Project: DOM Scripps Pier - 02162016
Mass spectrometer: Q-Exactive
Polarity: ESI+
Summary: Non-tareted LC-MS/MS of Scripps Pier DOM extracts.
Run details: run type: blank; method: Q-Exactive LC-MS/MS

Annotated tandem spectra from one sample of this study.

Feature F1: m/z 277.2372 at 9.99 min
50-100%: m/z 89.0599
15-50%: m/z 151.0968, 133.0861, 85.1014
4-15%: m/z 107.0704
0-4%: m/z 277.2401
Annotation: Composition C15H33O4+; not identified further. Class: Organooxygen compounds.
Annotated peaks: 85.1014 C6H13+; 107.0704 C4H11O3+; 151.0968 C6H15O4+; 277.2401 C15H33O4+ precursor

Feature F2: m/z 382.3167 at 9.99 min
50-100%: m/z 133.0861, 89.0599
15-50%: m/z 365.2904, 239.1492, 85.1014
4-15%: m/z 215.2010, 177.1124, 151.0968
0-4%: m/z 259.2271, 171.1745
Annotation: Ion C19H44NO6+, likely [M+NH4]+ of C19H40O6; structure open. Class: Organooxygen compounds.
Annotated peaks: 85.1014 C6H13+; 89.0599 C4H9O2+; 133.0861 C6H13O3+; 151.0968 C6H15O4+; 177.1124 C8H17O4+; 239.1492 C10H23O6+; 365.2904 C19H41O6+ (loss of NH3)
Chance of each structure for C19H40O6 [M+NH4]+: 3,6,9,12,15-Pentaoxatetracosan-1-ol, CCCCCCCCCOCCOCCOCCOCCOCCO, p=30%; CC(C)CCCCCCOCCOCCOCCOCCOCCO, p=5%; CCCCCC(C)CCOCCOCCOCCOCCOCCO, p=3%; something else, p=62%

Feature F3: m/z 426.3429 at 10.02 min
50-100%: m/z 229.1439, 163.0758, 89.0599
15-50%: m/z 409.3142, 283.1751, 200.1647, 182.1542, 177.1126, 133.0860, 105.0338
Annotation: Composition C21H48NO7+; not identified further. Class: Organooxygen compounds.
Annotated peaks: 89.0599 C4H9O2+; 105.0338 C7H5O+; 133.0860 C6H13O3+; 163.0758 C10H11O2+; 177.1126 C8H17O4+; 182.1542 C11H20NO+; 200.1647 C11H22NO2+; 229.1439 C12H21O4+; 283.1751 C12H27O7+

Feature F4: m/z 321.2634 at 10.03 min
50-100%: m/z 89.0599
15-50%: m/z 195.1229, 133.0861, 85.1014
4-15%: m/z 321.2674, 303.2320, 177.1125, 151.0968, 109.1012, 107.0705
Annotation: Ion C17H37O5+, likely [M+H]+ of C17H36O5; structure open. Class: Organooxygen compounds.
Annotated peaks: 85.1014 C6H13+; 107.0705 C4H11O3+; 109.1012 C8H13+; 151.0968 C6H15O4+; 195.1229 C8H19O5+; 321.2674 C17H37O5+ precursor
Chance of each structure for C17H36O5 [M+H]+: 2-[2-[2-(2-nonoxyethoxy)ethoxy]ethoxy]ethanol, CCCCCCCCCOCCOCCOCCOCCO, p=49%; 2-[2-[2-[2-(7-methyloctoxy)ethoxy]ethoxy]ethoxy]ethanol, CC(C)CCCCCCOCCOCCOCCOCCO, p=4%; 2-[2-[2-[2-(2-methyloctoxy)ethoxy]ethoxy]ethoxy]ethanol, CCCCCCC(C)COCCOCCOCCOCCO, p=4%; 2-[2-[2-[2-(3-methyloctoxy)ethoxy]ethoxy]ethoxy]ethanol, CCCCCC(C)CCOCCOCCOCCOCCO, p=4%; 2-[2-[2-[2-(6-methyloctoxy)ethoxy]ethoxy]ethoxy]ethanol, CCC(C)CCCCCOCCOCCOCCOCCO, p=3%; something else, p=36%

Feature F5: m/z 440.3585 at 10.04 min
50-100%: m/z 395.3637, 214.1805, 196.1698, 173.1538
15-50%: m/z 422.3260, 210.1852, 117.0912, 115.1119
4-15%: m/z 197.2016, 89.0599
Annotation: Composition C22H50NO7+; not identified further. Class: Organooxygen compounds.
Annotated peaks: 89.0599 C4H9O2+; 115.1119 C7H15O+; 117.0912 C6H13O2+; 173.1538 C10H21O2+; 196.1698 C12H22NO+; 210.1852 C13H24NO+; 214.1805 C12H24NO2+

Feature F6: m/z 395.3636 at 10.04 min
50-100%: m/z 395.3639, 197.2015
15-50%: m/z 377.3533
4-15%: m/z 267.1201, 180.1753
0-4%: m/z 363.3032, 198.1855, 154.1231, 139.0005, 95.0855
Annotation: Ion formula probably C24H47N2O2+.
Annotated peaks: 95.0855 C7H11+; 154.1231 C9H16NO+; 180.1753 C12H22N+; 197.2015 C12H25N2+; 377.3533 C24H45N2O+ (loss of H2O); 395.3639 C24H47N2O2+ precursor

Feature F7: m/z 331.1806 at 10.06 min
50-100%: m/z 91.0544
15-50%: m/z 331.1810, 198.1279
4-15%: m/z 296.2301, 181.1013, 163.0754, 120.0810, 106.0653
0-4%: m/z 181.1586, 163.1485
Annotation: Ion C22H23N2O+, likely [M+H]+ of C22H22N2O; structure open.
Annotated peaks: 91.0544 C7H7+; 106.0653 C7H8N+; 120.0810 C8H10N+; 181.1013 C14H13+; 198.1279 C14H16N+; 331.1810 C22H23N2O+ precursor

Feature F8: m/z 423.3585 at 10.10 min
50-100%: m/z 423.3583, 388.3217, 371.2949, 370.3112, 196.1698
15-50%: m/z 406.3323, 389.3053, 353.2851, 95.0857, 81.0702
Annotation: Ion C25H47N2O3+; neutral C25H46N2O3, RDBE 4; structure open.
Annotated peaks: 81.0702 C6H9+; 95.0857 C7H11+; 196.1698 C12H22NO+; 370.3112 C25H40NO+ (loss of 2 H2O + NH3); 388.3217 C25H42NO2+ (loss of H2O + NH3); 406.3323 C25H44NO3+ (loss of NH3); 423.3583 C25H47N2O3+ precursor

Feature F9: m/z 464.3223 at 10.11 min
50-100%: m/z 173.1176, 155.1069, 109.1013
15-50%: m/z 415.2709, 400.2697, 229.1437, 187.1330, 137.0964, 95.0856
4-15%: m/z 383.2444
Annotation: Composition C23H46NO8+; not identified further.
Annotated peaks: 95.0856 C7H11+; 109.1013 C8H13+; 137.0964 C9H13O+; 155.1069 C9H15O2+; 173.1176 C9H17O3+; 187.1330 C10H19O3+; 229.1437 C12H21O4+; 383.2444 C21H35O6+ (loss of C2H11NO2); 400.2697 C21H38NO6+ (loss of C2H8O2); 415.2709 C22H39O7+ (loss of CH7NO)

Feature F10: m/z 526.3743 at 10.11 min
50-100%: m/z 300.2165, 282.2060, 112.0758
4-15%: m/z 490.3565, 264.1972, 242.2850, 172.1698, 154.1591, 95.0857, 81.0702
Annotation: Ion C29H52NO7+, likely [M+H]+ of C29H51NO7; structure open.
Annotated peaks: 81.0702 C6H9+; 95.0857 C7H11+; 112.0758 C6H10NO+; 154.1591 C10H20N+; 172.1698 C10H22NO+; 242.2850 C16H36N+; 264.1972 C16H26NO2+; 282.2060 C16H28NO3+; 300.2165 C16H30NO4+

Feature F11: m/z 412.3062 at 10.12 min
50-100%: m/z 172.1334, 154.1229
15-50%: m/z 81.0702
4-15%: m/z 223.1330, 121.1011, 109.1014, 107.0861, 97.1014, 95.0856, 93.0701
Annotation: Ion C23H42NO5+, likely [M+H]+ of C23H41NO5; structure open.
Annotated peaks: 81.0702 C6H9+; 93.0701 C7H9+; 95.0856 C7H11+; 97.1014 C7H13+; 107.0861 C8H11+; 109.1014 C8H13+; 121.1011 C9H13+; 154.1229 C9H16NO+; 172.1334 C9H18NO2+; 223.1330 C13H19O3+

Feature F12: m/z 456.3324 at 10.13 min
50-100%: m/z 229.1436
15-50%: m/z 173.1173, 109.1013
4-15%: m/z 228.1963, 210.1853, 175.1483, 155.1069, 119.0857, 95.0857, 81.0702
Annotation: Composition C25H46NO6+; not identified further. Class: Glycerolipids.
Annotated peaks: 81.0702 C6H9+; 95.0857 C7H11+; 109.1013 C8H13+; 119.0857 C9H11+; 155.1069 C9H15O2+; 173.1173 C9H17O3+; 175.1483 C13H19+; 210.1853 C13H24NO+; 228.1963 C13H26NO2+; 229.1436 C12H21O4+

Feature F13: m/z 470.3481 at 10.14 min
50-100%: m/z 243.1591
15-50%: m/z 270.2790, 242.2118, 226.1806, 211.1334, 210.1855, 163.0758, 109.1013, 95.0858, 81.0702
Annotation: Composition C26H48NO6+; not identified further.
Annotated peaks: 81.0702 C6H9+; 95.0858 C7H11+; 109.1013 C8H13+; 163.0758 C10H11O2+; 210.1855 C13H24NO+; 211.1334 C12H19O3+; 226.1806 C13H24NO2+; 242.2118 C14H28NO2+; 243.1591 C13H23O4+; 270.2790 C17H36NO+

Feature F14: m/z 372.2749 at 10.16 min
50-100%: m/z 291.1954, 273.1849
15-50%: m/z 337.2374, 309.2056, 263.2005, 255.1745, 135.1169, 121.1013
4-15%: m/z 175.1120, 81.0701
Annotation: Composition C20H38NO5+; not identified further.
Annotated peaks: 81.0701 C6H9+; 121.1013 C9H13+; 135.1169 C10H15+; 175.1120 C12H15O+; 255.1745 C18H23O+; 263.2005 C17H27O2+; 273.1849 C18H25O2+ (loss of C2H13NO3); 291.1954 C18H27O3+ (loss of C2H11NO2); 309.2056 C18H29O4+ (loss of C2H9NO); 337.2374 C20H33O4+ (loss of H2O + NH3)

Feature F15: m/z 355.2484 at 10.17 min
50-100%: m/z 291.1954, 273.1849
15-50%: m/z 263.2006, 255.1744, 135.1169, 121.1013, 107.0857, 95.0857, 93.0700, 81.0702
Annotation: Ion C20H35O5+, likely [M+H]+ of C20H34O5; structure open.
Annotated peaks: 81.0702 C6H9+; 93.0700 C7H9+; 95.0857 C7H11+; 107.0857 C8H11+; 121.1013 C9H13+; 135.1169 C10H15+; 255.1744 C18H23O+; 263.2006 C17H27O2+ (loss of C3H8O3); 273.1849 C18H25O2+ (loss of C2H10O3); 291.1954 C18H27O3+ (loss of C2H8O2)

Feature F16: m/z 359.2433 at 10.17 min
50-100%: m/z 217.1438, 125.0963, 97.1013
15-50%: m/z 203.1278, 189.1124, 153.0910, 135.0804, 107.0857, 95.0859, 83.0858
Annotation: Ion C19H35O6+, likely [M+H]+ of C19H34O6; structure open. Class: Fatty Acyls.
Annotated peaks: 83.0858 C6H11+; 95.0859 C7H11+; 97.1013 C7H13+; 107.0857 C8H11+; 125.0963 C8H13O+; 135.0804 C9H11O+; 153.0910 C9H13O2+; 189.1124 C9H17O4+; 203.1278 C10H19O4+; 217.1438 C11H21O4+
Chance of each structure for C19H34O6 [M+H]+: CCOC(=O)CCCCCCCC(=O)OCCCCCCCC(=O)O (in silico), p=15%; CCOC(=O)CCCCCCCOC(=O)CCCCCCCC(=O)O (in silico), p=4%; something else, p=81%

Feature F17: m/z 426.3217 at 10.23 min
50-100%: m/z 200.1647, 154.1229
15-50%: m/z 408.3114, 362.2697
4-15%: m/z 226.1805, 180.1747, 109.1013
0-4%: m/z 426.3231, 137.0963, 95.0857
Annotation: Ion C24H44NO5+, likely [M+H]+ of C24H43NO5; structure open.
Annotated peaks: 109.1013 C8H13+; 154.1229 C9H16NO+; 180.1747 C12H22N+; 200.1647 C11H22NO2+; 226.1805 C13H24NO2+; 362.2697 C22H36NO3+ (loss of C2H8O2); 408.3114 C24H42NO4+ (loss of H2O); 426.3231 C24H44NO5+ precursor

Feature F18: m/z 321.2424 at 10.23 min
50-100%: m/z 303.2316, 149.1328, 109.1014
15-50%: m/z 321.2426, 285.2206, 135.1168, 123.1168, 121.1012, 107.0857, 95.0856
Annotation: Composition C20H33O3+; not identified further. Class: Prenol lipids.
Annotated peaks: 95.0856 C7H11+; 107.0857 C8H11+; 109.1014 C8H13+; 121.1012 C9H13+; 123.1168 C9H15+; 135.1168 C10H15+; 149.1328 C11H17+; 285.2206 C20H29O+ (loss of 2 H2O); 303.2316 C20H31O2+ (loss of H2O); 321.2426 C20H33O3+ precursor

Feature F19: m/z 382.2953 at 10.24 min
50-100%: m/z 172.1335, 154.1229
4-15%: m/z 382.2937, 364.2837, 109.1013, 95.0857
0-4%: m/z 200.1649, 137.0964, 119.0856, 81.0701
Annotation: Composition C22H40NO4+; not identified further.
Annotated peaks: 95.0857 C7H11+; 109.1013 C8H13+; 154.1229 C9H16NO+; 172.1335 C9H18NO2+; 382.2937 C22H40NO4+ precursor

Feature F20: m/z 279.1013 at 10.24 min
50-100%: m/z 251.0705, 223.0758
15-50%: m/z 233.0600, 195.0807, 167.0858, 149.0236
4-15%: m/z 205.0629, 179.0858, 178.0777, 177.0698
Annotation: Ion C18H15O3+, likely [M+H]+ of C18H14O3; structure open.
Annotated peaks: 149.0236 C8H5O3+; 167.0858 C13H11+; 177.0698 C14H9+; 179.0858 C14H11+; 195.0807 C14H11O+ (loss of C4H4O2); 223.0758 C15H11O2+ (loss of C3H4O); 233.0600 C16H9O2+ (loss of C2H6O); 251.0705 C16H11O3+ (loss of C2H4)
Chance of each structure for C18H14O3 [M+H]+: 2-ethoxy-3-phenylnaphthalene-1,4-dione, CCOC1=C(c2ccccc2)C(=O)c2ccccc2C1=O, p=34%; 2-ethoxy-6-phenylnaphthalene-1,4-dione, CCOC1=CC(=O)c2cc(-c3ccccc3)ccc2C1=O, p=12%; 2-(4-ethoxyphenyl)naphthalene-1,4-dione, CCOc1ccc(C2=CC(=O)c3ccccc3C2=O)cc1, p=5%; 2-ethoxy-5-phenylnaphthalene-1,4-dione, CCOC1=CC(=O)c2c(cccc2-c2ccccc2)C1=O, p=3%; something else, p=46%

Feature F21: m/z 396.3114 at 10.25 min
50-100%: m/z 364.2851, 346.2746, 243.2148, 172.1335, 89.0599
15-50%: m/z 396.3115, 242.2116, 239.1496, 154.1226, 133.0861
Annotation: Composition C23H42NO4+; not identified further.
Annotated peaks: 154.1226 C9H16NO+; 172.1335 C9H18NO2+; 242.2116 C14H28NO2+; 346.2746 C22H36NO2+ (loss of CH6O2); 364.2851 C22H38NO3+ (loss of CH4O); 396.3115 C23H42NO4+ precursor

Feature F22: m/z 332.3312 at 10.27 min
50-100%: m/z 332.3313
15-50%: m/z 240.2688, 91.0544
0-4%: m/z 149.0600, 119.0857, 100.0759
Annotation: Benzyl-dimethyl-tetradecylammonium, CCCCCCCCCCCCCC[N+](C)(C)Cc1ccccc1 or a close isomer (C23H42N, [M]+). Class: Benzene and substituted derivatives.
Annotated peaks: 91.0544 C7H7+; 240.2688 C16H34N+ (loss of C7H8); 332.3313 C23H42N+ precursor
Chance of each structure for C23H42N [M]+: Benzyl-dimethyl-tetradecylammonium, CCCCCCCCCCCCCC[N+](C)(C)Cc1ccccc1, p=99%; something else, p=1%

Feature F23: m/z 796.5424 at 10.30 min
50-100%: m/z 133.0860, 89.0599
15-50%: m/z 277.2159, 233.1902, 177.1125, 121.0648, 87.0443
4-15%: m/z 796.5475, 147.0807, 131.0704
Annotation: Ion C40H78NO14+, likely [M+NH4]+ of C40H74O14; structure open. Class: Benzene and substituted derivatives.
Annotated peaks: 87.0443 C4H7O2+; 89.0599 C4H9O2+; 121.0648 C8H9O+; 131.0704 C6H11O3+; 133.0860 C6H13O3+; 147.0807 C10H11O+; 177.1125 C8H17O4+; 233.1902 C16H25O+; 277.2159 C18H29O2+; 796.5475 C40H78NO14+ precursor
Chance of each structure for C40H74O14 [M+NH4]+: Triton X-100.13, CC(C)(C)CC(C)(C)c1ccc(OCCOCCOCCOCCOCCOCCOCCOCCOCCOCCOCCOCCOCCO)cc1, p=48%; CCCCCCCCc1ccc(OCCOCCOCCOCCOCCOCCOCCOCCOCCOCCOCCOCCOCCO)cc1, p=15%; something else, p=37%

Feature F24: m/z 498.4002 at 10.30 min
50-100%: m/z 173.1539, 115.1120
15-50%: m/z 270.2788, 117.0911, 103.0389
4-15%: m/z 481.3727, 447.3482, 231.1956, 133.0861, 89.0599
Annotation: Ion C25H56NO8+, likely [M+NH4]+ of C25H52O8; structure open. Class: Organooxygen compounds.
Annotated peaks: 89.0599 C4H9O2+; 103.0389 C4H7O3+; 115.1120 C7H15O+; 117.0911 C6H13O2+; 133.0861 C6H13O3+; 173.1539 C10H21O2+; 231.1956 C13H27O3+; 270.2788 C17H36NO+; 481.3727 C25H53O8+ (loss of NH3)
Chance of each structure for C25H52O8 [M+NH4]+: CCCCOCC(C)OCC(C)OCC(C)OCC(C)OCC(C)OCC(C)OCC(C)O, p=30%; CC(C)COC(C)COC(C)COC(C)COC(C)COC(C)COC(C)COC(C)CO, p=5%; CCCCOC(C)COC(C)COC(C)COC(C)COC(C)COC(C)COC(C)CO, p=4%; something else, p=61%

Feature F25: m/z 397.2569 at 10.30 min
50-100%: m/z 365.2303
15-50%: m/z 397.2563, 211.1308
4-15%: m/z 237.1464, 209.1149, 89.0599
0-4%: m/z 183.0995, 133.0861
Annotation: Ion C20H38NaO6+, likely [M+Na]+ of C20H38O6; structure open.
Annotated peaks: 89.0599 C4H9O2+; 209.1149 C10H18NaO3+; 211.1308 C10H20NaO3+; 237.1464 C12H22NaO3+; 365.2303 C19H34NaO5+ (loss of CH4O); 397.2563 C20H38NaO6+ precursor

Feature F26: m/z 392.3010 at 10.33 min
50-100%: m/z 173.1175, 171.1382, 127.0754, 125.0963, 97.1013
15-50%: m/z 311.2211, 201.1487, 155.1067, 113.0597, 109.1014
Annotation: Composition C20H42NO6+; not identified further.
Annotated peaks: 97.1013 C7H13+; 109.1014 C8H13+; 113.0597 C6H9O2+; 125.0963 C8H13O+; 127.0754 C7H11O2+; 155.1067 C9H15O2+; 171.1382 C10H19O2+; 173.1175 C9H17O3+; 201.1487 C11H21O3+; 311.2211 C18H31O4+ (loss of C2H11NO2)

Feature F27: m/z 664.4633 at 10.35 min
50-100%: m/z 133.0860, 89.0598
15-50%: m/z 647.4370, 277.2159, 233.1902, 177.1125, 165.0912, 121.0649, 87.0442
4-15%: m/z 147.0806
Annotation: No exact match. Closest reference: Nonoxynol-9, CCCCCCCCCc1ccc(OCCOCCOCCOCCOCCOCCOCCOCCOCCO)cc1 ([M+NH4]+ 634.4525), shifted by +30.0106 (+CH2O). Formula C34H62O11, [M+NH4]+. The scaffold is a hypothesis.
Annotated peaks: 87.0442 C4H7O2+; 89.0598 C4H9O2+; 121.0649 C8H9O+; 133.0860 C6H13O3+; 147.0806 C10H11O+; 165.0912 C10H13O2+; 177.1125 C8H17O4+; 277.2159 C18H29O2+; 647.4370 C34H63O11+ (loss of NH3)

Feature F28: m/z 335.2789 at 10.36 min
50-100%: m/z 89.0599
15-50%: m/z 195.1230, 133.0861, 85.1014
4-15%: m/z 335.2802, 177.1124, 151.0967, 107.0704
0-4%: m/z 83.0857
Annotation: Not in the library, but it fragments like Tetraethyleneglycol monobutyl ether (CCCCOCCOCCOCCOCCO) offset by +84.0939 = +C6H12. Likely C18H38O5, observed as [M+H]+. The formula is firmer than the structure.
Annotated peaks: 83.0857 C6H11+; 107.0704 C4H11O3+; 151.0967 C6H15O4+; 195.1230 C8H19O5+; 335.2802 C18H39O5+ precursor

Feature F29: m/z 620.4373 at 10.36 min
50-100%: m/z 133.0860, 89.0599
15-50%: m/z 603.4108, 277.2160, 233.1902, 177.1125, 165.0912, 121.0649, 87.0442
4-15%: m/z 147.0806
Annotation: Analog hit: Nonoxynol-9 | CCCCCCCCCc1ccc(OCCOCCOCCOCCOCCOCCOCCOCCOCCO)cc1 | [M+NH4]+ | delta -14.0157 | -CH2. Ion C32H62NO10+, neutral C32H58O10. Reads as one CH2 fewer (demethylated form or lower homolog). The scaffold is a hypothesis.
Annotated peaks: 87.0442 C4H7O2+; 89.0599 C4H9O2+; 121.0649 C8H9O+; 133.0860 C6H13O3+; 147.0806 C10H11O+; 165.0912 C10H13O2+; 177.1125 C8H17O4+; 233.1902 C16H25O+; 277.2160 C18H29O2+; 603.4108 C32H59O10+ (loss of NH3)

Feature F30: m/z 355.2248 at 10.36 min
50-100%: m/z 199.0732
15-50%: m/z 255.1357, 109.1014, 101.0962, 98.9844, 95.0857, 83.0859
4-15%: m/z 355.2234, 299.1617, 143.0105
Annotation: Ion C16H36O6P+, likely [M+H]+ of C16H35O6P; structure open. Class: Organic phosphoric acids and derivatives.
Annotated peaks: 83.0859 C6H11+; 95.0857 C7H11+; 98.9844 H4O4P+; 101.0962 C6H13O+; 109.1014 C8H13+; 143.0105 C2H8O5P+; 199.0732 C6H16O5P+; 255.1357 C10H24O5P+; 299.1617 C12H28O6P+ (loss of C4H8); 355.2234 C16H36O6P+ precursor
Chance of each structure for C16H35O6P [M+H]+: CCCCOCCOP(=O)(OCCCC)OCCOCCCC (in silico), p=22%; something else, p=78%

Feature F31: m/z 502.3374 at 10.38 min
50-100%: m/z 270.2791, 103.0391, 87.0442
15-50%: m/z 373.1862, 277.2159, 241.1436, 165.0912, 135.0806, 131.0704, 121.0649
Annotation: Composition C26H48NO8+; not identified further.
Annotated peaks: 87.0442 C4H7O2+; 103.0391 C4H7O3+; 121.0649 C8H9O+; 131.0704 C6H11O3+; 135.0806 C9H11O+; 165.0912 C10H13O2+; 241.1436 C13H21O4+; 270.2791 C17H36NO+; 277.2159 C18H29O2+; 373.1862 C18H29O8+

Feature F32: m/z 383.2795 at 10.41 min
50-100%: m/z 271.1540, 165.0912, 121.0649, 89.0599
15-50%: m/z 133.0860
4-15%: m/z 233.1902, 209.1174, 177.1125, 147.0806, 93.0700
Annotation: Composition C22H39O5+; not identified further. Class: Benzene and substituted derivatives. May be an in-source fragment.
Annotated peaks: 93.0700 C7H9+; 121.0649 C8H9O+; 147.0806 C10H11O+; 165.0912 C10H13O2+; 209.1174 C12H17O3+; 233.1902 C16H25O+; 271.1540 C14H23O5+

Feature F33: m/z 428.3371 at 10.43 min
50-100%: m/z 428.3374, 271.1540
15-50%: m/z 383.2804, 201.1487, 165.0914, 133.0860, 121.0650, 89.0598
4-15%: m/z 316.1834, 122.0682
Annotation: Ion C24H46NO5+, likely [M+NH4]+ of C24H42O5; structure open. Class: Benzene and substituted derivatives.
Annotated peaks: 121.0650 C8H9O+; 165.0914 C10H13O2+; 201.1487 C11H21O3+; 271.1540 C14H23O5+; 383.2804 C22H39O5+ (loss of C2H7N); 428.3374 C24H46NO5+ precursor
Chance of each structure for C24H42O5 [M+NH4]+: CCOCCOCCOCCOCCOc1ccc(C(C)(C)CC(C)(C)C)cc1, p=30%; something else, p=70%

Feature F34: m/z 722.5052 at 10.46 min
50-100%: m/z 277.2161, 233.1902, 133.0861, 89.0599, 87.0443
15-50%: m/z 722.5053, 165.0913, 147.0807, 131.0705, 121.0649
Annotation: Ion C37H72NO12+, likely [M+NH4]+ of C37H68O12; structure open.
Annotated peaks: 87.0443 C4H7O2+; 89.0599 C4H9O2+; 121.0649 C8H9O+; 131.0705 C6H11O3+; 133.0861 C6H13O3+; 147.0807 C10H11O+; 165.0913 C10H13O2+; 233.1902 C16H25O+; 277.2161 C18H29O2+; 722.5053 C37H72NO12+ precursor
Chance of each structure for C37H68O12 [M+NH4]+: CCCCCCCCc1ccc(OCCOCCOCCOCCOCCOCCOCCOCCOCCOCCOCCOC)cc1, p=10%; CCCCCCCCCc1ccc(OCCOCCOCCOCCOCCOCCOCCOCCOCCOCCOCCO)cc1, p=8%; something else, p=82%

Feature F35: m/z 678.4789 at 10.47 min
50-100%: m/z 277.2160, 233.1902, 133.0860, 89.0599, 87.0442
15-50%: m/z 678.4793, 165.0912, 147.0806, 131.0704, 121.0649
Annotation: Ion C35H68NO11+, likely [M+NH4]+ of C35H64O11; structure open.
Annotated peaks: 87.0442 C4H7O2+; 89.0599 C4H9O2+; 121.0649 C8H9O+; 131.0704 C6H11O3+; 133.0860 C6H13O3+; 147.0806 C10H11O+; 165.0912 C10H13O2+; 233.1902 C16H25O+; 277.2160 C18H29O2+; 678.4793 C35H68NO11+ precursor
Chance of each structure for C35H64O11 [M+NH4]+: CCCCCCCCc1ccc(OCCOCCOCCOCCOCCOCCOCCOCCOCCOCCOC)cc1, p=8%; CCCCCCCCCc1ccc(OCCOCCOCCOCCOCCOCCOCCOCCOCCOCCO)cc1, p=6%; COCCOCCOCCOCCOCCOCCOCCOCCOCCOCCOc1ccc(C(C)(C)CC(C)(C)C)cc1 (in silico), p=3%; something else, p=83%

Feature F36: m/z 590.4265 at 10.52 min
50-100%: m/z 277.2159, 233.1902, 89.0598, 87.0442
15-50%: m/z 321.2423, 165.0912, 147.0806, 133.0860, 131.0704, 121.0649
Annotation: Ion C31H60NO9+, likely [M+NH4]+ of C31H56O9; structure open.
Annotated peaks: 87.0442 C4H7O2+; 121.0649 C8H9O+; 131.0704 C6H11O3+; 147.0806 C10H11O+; 165.0912 C10H13O2+; 233.1902 C16H25O+; 277.2159 C18H29O2+; 321.2423 C20H33O3+

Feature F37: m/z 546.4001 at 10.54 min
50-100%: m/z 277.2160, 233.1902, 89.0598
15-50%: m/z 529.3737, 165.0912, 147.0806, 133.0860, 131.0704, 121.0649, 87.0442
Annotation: Ion C29H56NO8+, likely [M+NH4]+ of C29H52O8; structure open.
Annotated peaks: 87.0442 C4H7O2+; 121.0649 C8H9O+; 131.0704 C6H11O3+; 147.0806 C10H11O+; 165.0912 C10H13O2+; 233.1902 C16H25O+; 277.2160 C18H29O2+; 529.3737 C29H53O8+ (loss of NH3)

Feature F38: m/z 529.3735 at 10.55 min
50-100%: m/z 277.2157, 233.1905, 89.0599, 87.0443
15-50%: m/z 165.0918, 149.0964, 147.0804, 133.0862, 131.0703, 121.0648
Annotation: Composition C29H53O8+; not identified further. This ion alone may not settle the call.
Annotated peaks: 87.0443 C4H7O2+; 121.0648 C8H9O+; 131.0703 C6H11O3+; 147.0804 C10H11O+; 149.0964 C10H13O+; 165.0918 C10H13O2+; 233.1905 C16H25O+; 277.2157 C18H29O2+
